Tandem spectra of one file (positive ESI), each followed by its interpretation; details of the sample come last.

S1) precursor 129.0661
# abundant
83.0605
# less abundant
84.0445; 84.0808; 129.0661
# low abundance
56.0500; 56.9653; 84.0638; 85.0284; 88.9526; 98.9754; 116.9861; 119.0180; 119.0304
Composition C5H9N2O2+; not identified further. Likely class: Carboxylic acids and derivatives. Observed at 0.3 min.
Ranked candidates: Glutamine, NC(=O)CCC(N)C(=O)O as [M+H-H2O]+ (0.30); 2-Amino-4-cyanobutanoic acid, N#CCCC(N)C(=O)O as [M+H]+ (0.17); 5-amino-3,4-dihydro-2H-pyrrole-2-carboxylic acid, NC1=NC(C(=O)O)CC1 as [M+H]+ (0.06); other (0.47)
Fragment ions: 129.0661 C5H9N2O2+ precursor; 84.0445 C4H6NO+ (loss of CH3NO); 83.0605 C4H7N2+ (loss of CH2O2)

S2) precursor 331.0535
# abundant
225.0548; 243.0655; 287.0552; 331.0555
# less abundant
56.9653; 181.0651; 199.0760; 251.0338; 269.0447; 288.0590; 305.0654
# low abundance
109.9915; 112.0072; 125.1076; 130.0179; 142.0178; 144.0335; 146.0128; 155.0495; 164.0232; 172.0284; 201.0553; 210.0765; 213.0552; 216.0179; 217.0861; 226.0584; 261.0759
No annotation. Observed at 0.9 min.

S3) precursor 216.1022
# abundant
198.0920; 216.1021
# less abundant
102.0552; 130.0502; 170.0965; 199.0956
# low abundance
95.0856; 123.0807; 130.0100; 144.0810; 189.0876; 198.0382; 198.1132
Ion C13H14NO2+, likely [M+H]+ of C13H13NO2; structure open. Observed at 1.7 min.
Fragment ions: 216.1021 C13H14NO2+ precursor; 198.0920 C13H12NO+ (loss of H2O); 170.0965 C12H12N+ (loss of CH2O2); 144.0810 C10H10N+ (loss of C3H4O2); 123.0807 C8H11O+ (loss of C5H3NO); 102.0552 C4H8NO2+; 95.0856 C7H11+

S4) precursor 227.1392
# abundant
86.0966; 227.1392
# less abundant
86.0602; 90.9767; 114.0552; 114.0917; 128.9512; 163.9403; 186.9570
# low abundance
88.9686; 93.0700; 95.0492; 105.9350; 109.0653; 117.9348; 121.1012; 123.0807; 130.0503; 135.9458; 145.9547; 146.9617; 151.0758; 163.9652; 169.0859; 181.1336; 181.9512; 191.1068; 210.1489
Ion C11H19N2O3+, likely [M+H]+ of C11H18N2O3; structure open. Observed at 2.4 min.
Ranked candidates for C11H18N2O3 [M+H]+: CC(C)CC1NC(=O)C2C(O)CCN2C1=O (0.13); CCC(C)C1NC(=O)C2C(O)CCN2C1=O (0.05); other (0.82)
Fragment ions: 227.1392 C11H19N2O3+ precursor; 181.1336 C10H17N2O+ (loss of CH2O2); 169.0859 C9H13O3+ (loss of C2H6N2); 151.0758 C9H11O2+ (loss of C2H8N2O); 130.0503 C5H8NO3+ (loss of C6H11N); 123.0807 C8H11O+; 121.1012 C9H13+; 114.0917 C6H12NO+; 114.0552 C5H8NO2+; 109.0653 C7H9O+; 86.0966 C5H12N+; 86.0602 C4H8NO+

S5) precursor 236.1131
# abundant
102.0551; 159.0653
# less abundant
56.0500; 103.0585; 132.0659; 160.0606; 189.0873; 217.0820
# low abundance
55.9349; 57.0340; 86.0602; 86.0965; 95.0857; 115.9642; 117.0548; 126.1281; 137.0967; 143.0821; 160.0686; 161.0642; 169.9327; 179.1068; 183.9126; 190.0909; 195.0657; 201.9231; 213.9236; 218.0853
Composition C9H18NO6+; not identified further. Observed at 2.8 min.
Fragment ions: 160.0606 C6H10NO4+ (loss of C3H8O2); 159.0653 C7H11O4+ (loss of C2H7NO2); 57.0340 C3H5O+

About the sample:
Species: Homo sapiens
Acquired on: Q Exactive
Study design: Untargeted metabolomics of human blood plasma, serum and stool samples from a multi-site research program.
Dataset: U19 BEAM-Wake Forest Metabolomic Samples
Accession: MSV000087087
